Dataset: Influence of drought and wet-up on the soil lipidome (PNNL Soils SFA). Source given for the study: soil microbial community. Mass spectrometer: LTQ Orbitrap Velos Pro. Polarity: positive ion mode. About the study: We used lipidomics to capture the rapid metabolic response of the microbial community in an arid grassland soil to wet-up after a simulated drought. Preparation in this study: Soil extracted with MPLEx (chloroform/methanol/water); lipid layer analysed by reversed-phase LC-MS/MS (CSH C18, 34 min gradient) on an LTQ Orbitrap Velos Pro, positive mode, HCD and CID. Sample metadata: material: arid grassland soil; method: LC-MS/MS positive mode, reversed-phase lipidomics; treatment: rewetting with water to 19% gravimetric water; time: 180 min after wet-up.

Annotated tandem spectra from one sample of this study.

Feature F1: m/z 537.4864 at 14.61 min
93.0693 9 C7H9+
95.0851 100 C7H11+
97.1008 37 C7H13+
99.0801 19 C6H11O+
107.0853 12 C8H11+
109.1009 82 C8H13+
111.1164 25 C8H15+
121.1009 38 C9H13+
123.1166 54 C9H15+
133.1009 8 C10H13+
135.1166 43 C10H15+
137.1323 28 C10H17+
149.1322 31 C11H17+
151.1479 18 C11H19+
163.1480 19 C12H19+
431.3877 15
455.4617 11
465.4441 10 C34H57+
477.4658 22 C32H61O2+
483.4555 38 C34H59O+
501.4659 73 C34H61O2+
519.4775 11 C34H63O3+
Annotation: The ion is C34H65O4+.

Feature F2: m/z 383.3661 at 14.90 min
95.0851 5 C7H11+
109.1009 7 C8H13+
121.1009 3 C9H13+
123.1166 4 C9H15+
135.1166 11 C10H15+
147.1167 13 C11H15+
149.1323 6 C11H17+
161.1323 14 C12H17+
163.1480 4 C12H19+
175.1479 6 C13H19+
189.1636 5 C14H21+
203.1792 5 C15H23+
215.1793 5 C16H23+
217.1947 3 C16H25+
229.1947 4 C17H25+
243.2104 6 C18H27+
247.2417 4 C18H31+
257.2260 5 C19H29+
273.2572 5 C20H33+
287.2734 3 C21H35+
301.2886 4 C22H37+
383.3662 100 C28H47+ (precursor)
Annotation: The ion is C28H47+.

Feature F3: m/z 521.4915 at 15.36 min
95.0851 17 C7H11+
97.1007 22 C7H13+
109.1008 16 C8H13+
111.1164 15 C8H15+
121.1009 13 C9H13+
123.1165 13 C9H15+
125.0958 12 C8H13O+
135.1166 18 C10H15+
139.1115 17 C9H15O+
149.1323 20 C11H17+
153.1271 19 C10H17O+
163.1479 16 C12H19+
167.1428 16 C11H19O+
177.1635 13 C13H21+
181.1584 12 C12H21O+
191.1793 12 C14H23+
195.1740 11 C13H23O+
205.1948 12 C15H25+
209.1896 11 C14H25O+
223.2054 11 C15H27O+
237.2209 10 C16H29O+
521.4922 100 C34H65O3+ (precursor)
Annotation: The ion is C34H65O3+. This ion alone may not settle the call.

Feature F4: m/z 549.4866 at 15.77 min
93.0695 4 C7H9+
95.0851 35 C7H11+
97.1008 16 C7H13+
107.0853 4 C8H11+
109.1009 24 C8H13+
111.1165 9 C8H15+
121.1010 17 C9H13+
123.1166 18 C9H15+
135.1166 17 C10H15+
137.1324 10 C10H17+
149.1324 10 C11H17+
151.1479 4 C11H19+
163.1480 4 C12H19+
219.2104 7 C16H27+
237.2210 15 C16H29O+
239.2366 9 C16H31O+
277.1434 4
291.1584 5
341.2110 4
357.2055 15
425.2673 4
549.4869 100 C35H65O4+ (precursor)
Annotation: Ion C35H65O4+, likely [M+H-H2O]+ of C35H66O5; structure open.

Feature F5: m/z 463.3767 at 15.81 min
95.0850 4 C7H11+
97.1007 5 C7H13+
109.1009 3
111.1164 4 C8H15+
137.0595 5 C8H9O2+
139.0751 16 C8H11O2+
149.0956 4 C10H13O+
151.0751 4 C9H11O2+
165.0544 5 C9H9O3+
167.0702 6 C9H11O3+
177.0907 45 C11H13O2+
179.0700 6 C10H11O3+
181.0855 3
193.0856 5 C11H13O3+
314.3411 6
315.3448 6
399.3613 7 C28H47O+
403.3563 12 C27H47O2+
417.3717 9 C28H49O2+
427.3559 9 C29H47O2+
445.3668 100 C29H49O3+
463.3784 15 C29H51O4+ (precursor)
Annotation: Ion C29H51O4+, likely [M+H]+ of C29H50O4; structure open.
Candidates for C29H50O4 [M+H]+, with the chance of each: CC1=C(C)C(=O)C2(CCC(C)(O)CCCC(C)CCCC(C)CCCC(C)C)OC2(C)C1=O, p=0.12 | Alpha-Tocospiro A, CC(=O)C1(O)C(C)=C(C)C(=O)C12CCC(C)(CCCC(C)CCCC(C)CCCC(C)C)O2, p=0.11 | CC1=C(CCC(C)(O)CCCC(C)CCCC(C)CCCC(C)C)C(=O)C2(C)OC2(C)C1=O, p=0.11 | CC(=O)C12OC(C)(CCCC(C)CCCC(C)CCCC(C)C)CCC1(O)C(=O)C(C)=C2C, p=0.05 | CC1=C2CCC(C)(CCCC(C)CCCC(C)CCCC(C)C)OC23OC3(C)C(C)(O)C1=O, p=0.03 | none of these, p=0.58

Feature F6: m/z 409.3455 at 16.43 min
95.0852 20 C7H11+
97.1008 15 C7H13+
109.1009 24 C8H13+
111.1165 9 C8H15+
121.0646 90 C8H9O+
121.1007 10 C9H13+
123.1166 15 C9H15+
135.0804 11 C9H11O+
135.1167 31 C10H15+
137.1324 10 C10H17+
147.0803 15 C10H11O+
149.1324 16 C11H17+
151.1480 5 C11H19+
161.0959 7 C11H13O+
163.1480 16 C12H19+
173.0960 13 C12H13O+
177.1637 14 C13H21+
191.1794 6 C14H23+
269.1900 10 C19H25O+
275.2730 18 C20H35+
325.2519 6 C23H33O+
409.3456 100 C29H45O+ (precursor)
Annotation: The ion is C29H45O+. Likely class: Steroids and steroid derivatives.

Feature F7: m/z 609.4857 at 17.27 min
111.0436 5 C6H7O2+
115.0863 3
135.1165 3
163.1115 5 C11H15O+
165.0906 100 C10H13O2+
175.0750 4
177.0907 3
181.1219 32 C11H17O2+
189.0906 2
191.1062 2
203.1063 12 C13H15O2+
205.1219 4
217.1218 16 C14H17O2+
231.1378 3
385.2369 3
427.3558 13 C29H47O2+
429.3719 4
497.2711 4
553.3336 3
591.4760 3
609.4783 2
Annotation: Tentative composition C40H65O4+.

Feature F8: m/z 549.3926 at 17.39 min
95.0850 4
97.1008 3
109.1009 3
123.1164 3
135.1165 5 C10H15+
219.1011 4
235.0961 11 C13H15O4+
273.1473 2
285.1480 9 C18H21O3+
289.1426 4 C17H21O4+
291.1584 23 C17H23O4+
341.2105 25 C22H29O3+
345.2059 4
357.2053 100 C22H29O4+
359.2211 3
407.2578 4
411.2527 4
413.2676 9 C26H37O4+
425.2677 18 C27H37O4+
465.3365 3
481.3310 12 C31H45O4+
549.3871 8 C36H53O4+ (precursor)
Annotation: Tentative composition C36H53O4+.

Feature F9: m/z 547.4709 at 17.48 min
93.0694 18 C7H9+
95.0850 100 C7H11+
97.0642 4 C6H9O+
97.1006 49 C7H13+
107.0851 24 C8H11+
109.1008 53 C8H13+
111.0799 7 C7H11O+
111.1163 21 C8H15+
113.0958 6 C7H13O+
121.1008 67 C9H13+
123.1164 46 C9H15+
135.1165 67 C10H15+
137.1322 37 C10H17+
149.1321 39 C11H17+
151.1479 9 C11H19+
153.1273 5 C10H17O+
163.1479 18 C12H19+
177.1632 7 C13H21+
219.2102 27 C16H27+
237.2209 55 C16H29O+
529.4568 10
547.4694 95 C35H63O4+ (precursor)
Annotation: The ion is C35H63O4+.

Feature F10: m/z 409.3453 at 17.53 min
95.0850 34 C7H11+
97.1007 24 C7H13+
107.0852 6 C8H11+
109.1008 29 C8H13+
111.1164 11 C8H15+
121.0645 42 C8H9O+
121.1007 11 C9H13+
123.1165 17 C9H15+
135.0805 7 C9H11O+
135.1165 25 C10H15+
137.1322 10 C10H17+
147.0802 6 C10H11O+
149.1324 16 C11H17+
163.1479 10 C12H19+
173.0958 7 C12H13O+
177.1635 5 C13H21+
191.1790 7 C14H23+
269.1900 5 C19H25O+
373.3824 8
391.3327 5
391.3929 10
409.3448 100 C29H45O+ (precursor)
Annotation: The ion is C29H45O+.

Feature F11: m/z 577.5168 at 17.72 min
93.0694 3 C7H9+
95.0850 40 C7H11+
97.1006 19 C7H13+
107.0851 4 C8H11+
109.1008 30 C8H13+
111.1164 9 C8H15+
113.0958 2 C7H13O+
121.1008 13 C9H13+
123.1165 15 C9H15+
125.1321 3 C9H17+
135.1165 13 C10H15+
137.1322 8 C10H17+
149.1321 8 C11H17+
151.1478 6 C11H19+
163.1478 5 C12H19+
165.1634 4 C12H21+
221.2258 2 C16H29+
239.2365 11 C16H31O+
247.2414 7 C18H31+
265.2519 18 C18H33O+
311.0909 3
577.5176 100 C37H69O4+ (precursor)
Annotation: The ion is C37H69O4+.

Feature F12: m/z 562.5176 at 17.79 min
95.0851 41 C7H11+
97.1008 23 C7H13+
109.1009 44 C8H13+
114.0911 15 C6H12NO+
121.1009 22 C9H13+
123.1165 26 C9H15+
128.1068 13 C7H14NO+
133.1010 25 C10H13+
135.1166 24 C10H15+
137.1324 15 C10H17+
147.1167 22 C11H15+
149.1323 20 C11H17+
161.1323 23 C12H17+
163.1478 19 C12H19+
165.1636 16 C12H21+
175.1480 18 C13H19+
179.1793 16 C13H23+
245.2261 87 C18H29+
263.2365 100 C18H31O+
280.2628 41 C18H34NO+
281.2471 16 C18H33O2+
298.2736 15 C18H36NO2+
Annotation: Level 4: C36H68NO3+.

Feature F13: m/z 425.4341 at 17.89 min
95.0850 100 C7H11+
97.1006 54 C7H13+
109.1008 87 C8H13+
111.1164 34 C8H15+
113.0957 15 C7H13O+
123.1165 49 C9H15+
125.1322 11 C9H17+
127.1115 18 C8H15O+
137.1324 24 C10H17+
141.1271 14 C9H17O+
151.1477 11 C11H19+
155.1428 10 C10H19O+
165.1635 10 C12H21+
169.1585 10 C11H21O+
179.1793 7 C13H23+
183.1742 8 C12H23O+
197.1898 6 C13H25O+
221.0809 9
235.2420 6
389.4131 22 C28H53+
407.3671 7
407.4239 11 C28H55O+
Annotation: Ion C28H57O2+, likely [M+H]+ of C28H56O2; structure open.

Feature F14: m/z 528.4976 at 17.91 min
264.2681 3
282.2787 5 C18H36NO+
283.2625 100 C18H35O2+
300.2890 6 C18H38NO2+
318.2995 2
492.4768 2
510.4895 11
528.4982 15 C32H66NO4+ (precursor)
Annotation: The ion is C32H66NO4+.

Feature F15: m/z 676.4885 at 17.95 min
95.0850 12 C7H11+
97.1007 7 C7H13+
109.1008 9 C8H13+
111.1164 6 C8H15+
121.1010 5 C9H13+
123.1165 8 C9H15+
125.1321 2
135.1165 6 C10H15+
136.0615 3
137.1322 6 C10H17+
149.1321 3
151.1478 3
184.0730 9 C5H15NO4P+
219.2102 4
237.2210 9 C16H29O+
268.2630 4 C17H34NO+
280.2633 3
299.2572 4
311.2576 3
521.5110 8
535.4708 100 C34H63O4+
Annotation: The ion is C36H71NO8P+.

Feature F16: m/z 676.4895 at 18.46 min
95.0850 9 C7H11+
97.1007 5 C7H13+
107.0852 3
109.1008 8 C8H13+
111.1164 4 C8H15+
121.1008 8 C9H13+
123.1165 7 C9H15+
135.1166 7 C10H15+
137.1321 5 C10H17+
149.1322 4
184.0730 67 C5H15NO4P+
219.2102 6 C16H27+
225.2210 2
237.2209 4 C16H29O+
264.2684 3
268.2629 4 C17H34NO+
280.2634 4
282.2785 5 C18H36NO+
299.2574 23 C18H35O3+
300.2892 3
311.2576 3
535.4708 100 C34H63O4+
Annotation: The ion is C36H71NO8P+.

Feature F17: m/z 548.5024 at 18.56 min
95.0851 5 C7H11+
96.0803 5 C6H10N+
97.1007 4 C7H13+
105.0695 3
109.1008 4
119.0852 3
121.1009 5 C9H13+
133.1009 6 C10H13+
135.1166 5 C10H15+
147.1167 6 C11H15+
161.1324 3
247.2416 3
259.2416 23 C19H31+
264.2679 3
272.2581 21 C16H34NO2+
276.2681 100 C19H34N+
277.2517 5 C19H33O+
294.2786 18 C19H36NO+
338.3048 3
368.3149 4 C22H42NO3+
530.4924 6 C35H64NO2+
548.5074 9 C35H66NO3+ (precursor)
Annotation: The ion is C35H66NO3+.

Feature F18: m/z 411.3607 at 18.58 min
95.0851 4 C7H11+
97.0643 32 C6H9O+
97.1006 4 C7H13+
109.0645 33 C7H9O+
109.1008 4 C8H13+
111.1164 2 C8H15+
121.0644 2 C8H9O+
123.0801 4 C8H11O+
123.1165 3 C9H15+
135.1167 3 C10H15+
137.1323 2 C10H17+
149.1322 2 C11H17+
177.1272 3 C12H17O+
253.1946 3 C19H25+
255.2102 2 C19H27+
271.2050 4 C19H27O+
295.2415 3 C22H31+
299.2361 7 C21H31O+
313.2518 9 C22H33O+
327.2683 3 C23H35O+
393.3507 6 C29H45+
411.3604 100 C29H47O+ (precursor)
Annotation: Ion C29H47O+, likely [M+H]+ of C29H46O; structure open. Likely class: Steroids and steroid derivatives.
Candidates for C29H46O [M+H]+, with the chance of each: Stigmasta-4,22-dien-3-one, CCC(C=CC(C)C1CCC2C3CCC4=CC(=O)CCC4(C)C3CCC12C)C(C)C, p=0.21 | C=C(CCC(C)C1CCC2C3CCC4=CC(=O)CCC4(C)C3CCC12C)C(C)CC, p=0.03 | none of these, p=0.76

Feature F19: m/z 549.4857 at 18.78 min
95.0850 68 C7H11+
97.1006 27 C7H13+
100.1115 10
107.0849 7 C8H11+
109.1008 41 C8H13+
111.1164 23 C8H15+
121.1007 22 C9H13+
123.1164 25 C9H15+
135.1164 22 C10H15+
137.1322 16 C10H17+
149.1320 12 C11H17+
151.1476 10 C11H19+
233.2257 7 C17H29+
235.0960 9
251.2364 16 C17H31O+
291.1582 13
341.2100 10
357.2050 48
425.2672 11
485.4692 7 C34H61O+
531.4752 33 C35H63O3+
549.4859 100 C35H65O4+ (precursor)
Annotation: The ion is C35H65O4+.

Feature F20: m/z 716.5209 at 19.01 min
95.0850 5 C7H11+
97.1007 3
109.1008 3
111.1164 2
121.1008 3
135.1165 3
184.0730 16 C5H15NO4P+
233.2257 3
251.2365 11 C17H31O+
294.2784 4 C19H36NO+
325.2731 4 C20H37O3+
575.5020 100 C37H67O4+
Annotation: The ion is C39H75NO8P+.
